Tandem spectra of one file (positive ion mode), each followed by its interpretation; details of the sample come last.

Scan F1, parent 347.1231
347.124 100 C17H19N2O6+ (precursor)
329.114 7 C17H17N2O5+ loss of H2O
319.128 8 C16H19N2O5+ loss of CO
312.083 4
311.102 9 C17H15N2O4+ loss of 2 H2O
301.118 22 C16H17N2O4+ loss of CH2O2
287.102 25 C15H15N2O4+ loss of C2H4O2
286.107 9 C16H16NO4+ loss of CH3NO2
284.091 22 C16H14NO4+ loss of CH5NO2
283.108 7 C16H15N2O3+ loss of CH2O2 + H2O
269.092 14 C15H13N2O3+ loss of C2H6O3
268.096 17 C16H14NO3+ loss of CH5NO3
267.112 5 C16H15N2O2+ loss of CH4O4
259.108 5 C14H15N2O3+ loss of C3H4O3
256.096 10 C15H14NO3+ loss of C2H5NO3
255.112 5 C15H15N2O2+ loss of C2H4O4
241.097 24 C14H13N2O2+ loss of C3H6O4
240.102 12 C15H14NO2+ loss of C2H5NO4
226.086 20 C14H12NO2+ loss of C3H7NO4
212.107 4 C14H14NO+ loss of C3H5NO5
208.060 13 C10H10NO4+ loss of C7H9NO2
205.091 9
198.091 6 C13H12NO+ loss of C4H7NO5
182.081 14 C9H12NO3+ loss of C8H7NO3
166.050 18 C8H8NO3+ loss of C9H11NO3
164.071 15 C9H10NO2+ loss of C8H9NO4
138.055 15 C7H8NO2+
129.102 10 C6H13N2O+
120.081 12 C8H10N+
116.071 20 C5H10NO2+
92.049 5 C6H6N+
89.060 5 C4H9O2+
86.096 10 C5H12N+
84.081 8 C5H10N+
72.081 7 C4H10N+
70.065 21 C4H8N+
Annotation?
Best ion formula, uncertain: C17H19N2O6+. tR 144 s.

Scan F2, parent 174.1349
174.135 77 C6H16N5O+ (precursor)
163.028 4
157.108 52 C6H13N4O+ loss of NH3
156.102 12
152.059 16
140.082 10
139.052 17
138.091 7
132.102 3
129.102 4
128.143 4
128.107 10
126.044 6
117.038 6
115.087 45 C5H11N2O+ loss of CH5N3
114.103 17 C5H12N3+ loss of CH4N2O
114.091 5
112.087 22 C5H10N3+ loss of CH6N2O
110.096 5
102.970 5
100.076 4
98.060 16
97.076 11 C5H9N2+ loss of CH7N3O
95.086 8
88.076 6 C4H10NO+ loss of C2H6N4
87.044 17
86.096 17
86.060 5 C4H8NO+ loss of C2H8N4
84.960 27
84.081 18
73.029 4
72.081 6 C4H10N+ loss of C2H6N4O
71.049 6
70.065 100 C4H8N+ loss of C2H8N4O
60.056 38
56.965 11
What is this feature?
Ion C6H16N5O+, likely [M+H]+ of C6H15N5O; structure open. tR 140 s.
Chance of each structure for C6H15N5O [M+H]+: 2-amino-5-carbamimidamidopentanimidic acid, N=C(N)NCCCC(N)C(N)=O: 0.25; other: 0.75

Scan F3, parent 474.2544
447.348 4
439.216 6 C19H35O11+ loss of H2O + NH3
301.072 16
289.128 4
245.101 11 C11H17O6+
231.096 4
229.118 4
215.139 5
213.123 9
201.124 4
201.076 22 C9H13O5+
199.181 4
190.082 4
177.112 15 C8H17O4+
157.050 6 C7H9O4+
147.065 5 C6H11O4+
143.118 5
139.039 21 C7H7O3+
133.086 65
131.070 4
131.034 11 C5H7O4+
129.102 6
129.055 18 C6H9O3+
116.071 12
113.023 17 C5H5O3+
110.071 4
107.070 4
89.060 100 C4H9O2+
87.044 54 C4H7O2+
86.096 54
85.028 31 C4H5O2+
84.081 4
73.029 5 C3H5O2+
72.081 8
70.065 19
69.034 11 C4H5O+
Annotation?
The ion is C19H40NO12+. tR 135 s.

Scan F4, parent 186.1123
186.112 25 C9H16NO3+ (precursor)
168.102 5 C9H14NO2+ loss of H2O
168.066 3
161.070 5
158.081 3
152.065 7
144.065 9 C6H10NO3+ loss of C3H6
141.111 4
140.143 4
140.107 100 C8H14NO+ loss of CH2O2
140.071 12 C7H10NO2+ loss of C2H6O
126.055 36 C6H8NO2+ loss of C3H8O
121.023 3
116.071 3
114.103 8
112.112 23 C7H14N+ loss of C2H2O3
112.076 9 C6H10NO+ loss of C3H6O2
103.054 5 C8H7+ loss of CH9NO3
102.970 3
98.096 5 C6H12N+ loss of C3H4O3
98.060 11 C5H8NO+ loss of C4H8O2
93.070 3
89.060 4 C4H9O2+ loss of C5H7NO
88.076 4 C4H10NO+ loss of C5H6O2
86.096 8 C5H12N+ loss of C4H4O3
84.960 14
84.081 9 C5H10N+ loss of C4H6O3
84.044 15 C4H6NO+ loss of C5H10O2
72.081 11 C4H10N+ loss of C5H6O3
71.049 28 C4H7O+ loss of C5H9NO2
70.065 26 C4H8N+ loss of C5H8O3
69.070 4
67.055 3
60.045 4 C2H6NO+ loss of C7H10O2
56.965 5
55.055 3
What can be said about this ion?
Ion C9H16NO3+, likely [M+H]+ of C9H15NO3; structure open. tR 143 s.

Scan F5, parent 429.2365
332.121 3
314.207 8 C15H28N3O4+ loss of C4H5NO3
314.170 8 C14H24N3O5+ loss of C5H9NO2
313.187 3
229.154 5 C11H21N2O3+
227.102 4
217.118 31 C9H17N2O4+
215.138 16 C10H19N2O3+
215.103 49 C9H15N2O4+
214.118 10 C9H16N3O3+
213.160 21 C11H21N2O2+
203.102 10 C8H15N2O4+
201.123 4
201.087 15 C8H13N2O4+
199.107 7 C9H15N2O3+
188.111 4
187.108 63 C8H15N2O3+
186.124 14 C8H16N3O2+
185.165 23 C10H21N2O+
183.076 6 C8H11N2O3+
173.092 8 C7H13N2O3+
169.097 4 C8H13N2O2+
155.081 5 C7H11N2O2+
142.086 3
129.102 11 C6H13N2O+
127.086 5 C6H11N2O+
117.074 3
116.071 100 C5H10NO2+
103.039 4
89.060 5 C4H9O2+
88.076 3
86.096 69 C5H12N+
84.081 6 C5H10N+
74.060 7 C3H8NO+
72.081 72 C4H10N+
70.065 40 C4H8N+
Best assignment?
Ion C19H33N4O7+, likely [M+H]+ of C19H32N4O7; structure open. tR 134 s.

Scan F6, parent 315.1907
315.191 96 C15H27N2O5+ (precursor)
297.180 17 C15H25N2O4+ loss of H2O
255.112 10
254.158 7
253.154 100 C13H21N2O3+ loss of C2H6O2
252.102 3
245.128 9 C14H17N2O2+ loss of CH10O3
237.160 20 C13H21N2O2+ loss of C2H6O3
235.144 23 C13H19N2O2+ loss of C2H8O3
223.144 14 C12H19N2O2+ loss of C3H8O3
201.123 4
194.118 7 C11H16NO2+ loss of C4H11NO3
182.117 17 C10H16NO2+ loss of C5H11NO3
172.133 10 C9H18NO2+ loss of C6H9NO3
169.133 3
169.097 3
166.123 4 C10H16NO+ loss of C5H11NO4
149.060 5 C9H9O2+ loss of C6H18N2O3
148.112 5 C10H14N+ loss of C5H13NO5
141.102 19 C7H13N2O+ loss of C8H14O4
140.107 3
133.086 5
129.102 6 C6H13N2O+ loss of C9H14O4
127.087 5 C6H11N2O+ loss of C9H16O4
123.092 20 C7H11N2+ loss of C8H16O5
120.081 3
116.071 10 C5H10NO2+ loss of C10H17NO3
95.085 4
89.060 8 C4H9O2+
87.044 3
86.096 16 C5H12N+
84.081 10 C5H10N+
84.044 5 C4H6NO+
83.049 5 C5H7O+
72.081 15 C4H10N+
70.065 30 C4H8N+
Which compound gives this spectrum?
Best ion formula, uncertain: C15H27N2O5+. tR 137 s.

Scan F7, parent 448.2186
333.155 11 C16H21N4O4+ loss of C5H9NO2
288.134 4
264.142 4
263.139 54 C14H19N2O3+ loss of C7H11N3O3
249.160 8 C14H21N2O2+ loss of C7H9N3O4
235.107 3
217.136 5
203.103 7 C8H15N2O4+
201.124 4
187.107 13 C8H15N2O3+
186.087 100 C7H12N3O3+
175.097 6
173.092 27 C7H13N2O3+
169.061 53 C7H9N2O3+
158.093 4 C6H12N3O2+
152.034 14 C7H6NO3+
142.123 6 C8H16NO+
141.066 11 C6H9N2O2+
136.076 14 C8H10NO+
133.086 10
131.070 6
129.102 10 C6H13N2O+
129.066 19 C5H9N2O2+
120.081 51 C8H10N+
116.071 89 C5H10NO2+
110.071 4
89.060 17
87.044 25 C4H7O2+
86.096 19 C5H12N+
85.028 4 C4H5O2+
84.081 6 C5H10N+
84.044 9 C4H6NO+
75.056 47 C2H7N2O+
72.081 7 C4H10N+
70.065 52 C4H8N+
60.045 3
Which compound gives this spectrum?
Ion C21H30N5O6+, likely [M+H]+ of C21H29N5O6; structure open. Class: Carboxylic acids and derivatives. tR 141 s.
Chance of each structure for C21H29N5O6 [M+H]+: NCC(=O)NC(CCC(N)=O)C(=O)NC(Cc1ccccc1)C(=O)N1CCCC1C(=O)O (in silico): 0.25; other: 0.75

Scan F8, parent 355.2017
313.199 6
266.125 5
255.163 3
254.155 9
251.151 9
240.158 10
213.160 9 C11H21N2O2+ loss of C10H6O
213.124 7 C10H17N2O3+ loss of C11H10
205.091 14
201.087 7
199.181 7
170.130 12
169.133 4 C9H17N2O+ loss of C12H10O2
166.061 6
133.086 10
129.102 9 C6H13N2O+
120.081 15 C8H10N+
116.071 24 C5H10NO2+
114.103 6
110.071 37
106.050 11 C3H8NO3+
101.071 8 C4H9N2O+
101.060 14 C5H9O2+
100.076 5 C5H10NO+
99.044 15 C5H7O2+
90.055 9 C3H8NO2+
89.060 23
87.100 5
87.044 4 C4H7O2+
86.096 100 C5H12N+
84.081 11 C5H10N+
84.045 23 C4H6NO+
73.029 8 C3H5O2+
72.081 27 C4H10N+
70.065 68 C4H8N+
60.045 7 C2H6NO+
What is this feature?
The ion is C21H27N2O3+. tR 144 s.

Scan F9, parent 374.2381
339.192 5
321.180 10
313.185 3
295.174 3
283.175 19 C12H27O7+ loss of C3H9NO2
269.159 4
251.149 4
239.149 10 C10H23O6+ loss of C5H13NO3
219.123 3
214.144 6
209.139 2
207.123 4
195.123 3
189.123 3
178.123 4
177.112 16 C8H17O4+ loss of C7H19NO5
175.096 16 C8H15O4+ loss of C7H21NO5
165.112 2
163.097 2
133.086 55
131.070 28 C6H11O3+
129.102 4
126.055 3
121.086 3
116.071 7
110.071 2
107.070 5 C4H11O3+
103.075 10 C5H11O2+
90.063 2
89.060 100 C4H9O2+
87.044 65 C4H7O2+
86.096 13
84.081 3
72.081 10
70.065 8
59.050 7 C3H7O+
What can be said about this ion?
Ion C15H36NO9+, likely [M+NH4]+ of C15H32O9; structure open. Class: Organooxygen compounds. tR 137 s.
Chance of each structure for C15H32O9 [M+NH4]+: OCCOCCOCCOCCOCCOCCOCC(O)CO: 0.16; other: 0.84

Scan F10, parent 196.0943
196.095 53 C8H15NNaO3+ (precursor)
179.118 6
178.086 6
178.026 6
177.022 23
168.102 15
168.054 69
159.049 6
154.086 6 C8H12NO2+ loss of H3NaO
150.127 5
150.091 22
146.041 22
139.051 13
136.112 7
136.076 23 C8H10NO+ loss of H5NaO2
133.086 22
130.086 5 C6H12NO2+ loss of C2H3NaO
129.102 16
126.044 7
124.076 6 C7H10NO+ loss of CH5NaO2
123.080 6 C8H11O+ loss of H4NNaO2
121.021 9
120.081 56 C8H10N+ loss of H5NaO3
117.038 5
116.071 6 C5H10NO2+ loss of C3H5NaO
110.071 6
103.054 7 C8H7+ loss of H8NNaO3
90.063 6
89.060 100 C4H9O2+ loss of C4H6NNaO
87.044 5 C4H7O2+ loss of C4H8NNaO
86.096 13 C5H12N+ loss of C3H3NaO3
84.960 8
84.081 54 C5H10N+ loss of C3H5NaO3
72.081 10 C4H10N+ loss of C4H5NaO3
70.065 27 C4H8N+ loss of C4H7NaO3
56.965 12
Annotation?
Ion C8H15NNaO3+, likely [M+Na]+ of C8H15NO3; structure open. Class: Carboxylic acids and derivatives. This ion alone may not settle the call. tR 135 s.

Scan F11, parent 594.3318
416.258 2
415.254 19 C18H39O10+ loss of C6H13NO5
371.228 2
327.201 2
225.171 3
221.139 2
177.112 16 C8H17O4+
133.086 63
131.070 2
90.063 2
89.060 100 C4H9O2+
87.044 5 C4H7O2+
Annotation?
Ion C24H52NO15+, likely [M+NH4]+ of C24H48O15; structure open. Class: Organooxygen compounds. tR 143 s.
Chance of each structure for C24H48O15 [M+NH4]+: OCCOCCOCCOCCOCCOCCOCCOCCOCCOC1OC(CO)C(O)C(O)C1O (in silico): 0.21; other: 0.79

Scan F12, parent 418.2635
401.238 15 C17H37O10+ loss of NH3
322.187 7 C14H28NO7+ loss of C3H12O3
287.150 9 C14H23O6+ loss of C3H17NO4
201.124 3
195.124 3
187.144 3
177.112 17 C8H17O4+
177.022 4
173.092 4
171.113 3
163.097 5 C7H15O4+
145.086 5 C7H13O3+
143.118 6
134.089 3
133.086 62
131.070 4
129.102 5
120.081 9
119.070 6 C5H11O3+
116.071 13
110.071 4
107.070 3
104.053 4
104.042 3
103.039 13 C4H7O3+
101.060 15 C5H9O2+
89.060 100 C4H9O2+
87.100 4
87.044 13 C4H7O2+
86.096 35
84.081 5
75.044 5 C3H7O2+
72.081 12
70.065 17
59.050 3
57.034 7 C3H5O+
Which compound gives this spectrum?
The ion is C17H40NO10+. tR 139 s.

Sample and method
Organism: Homo sapiens
Instrument: Q Exactive
Study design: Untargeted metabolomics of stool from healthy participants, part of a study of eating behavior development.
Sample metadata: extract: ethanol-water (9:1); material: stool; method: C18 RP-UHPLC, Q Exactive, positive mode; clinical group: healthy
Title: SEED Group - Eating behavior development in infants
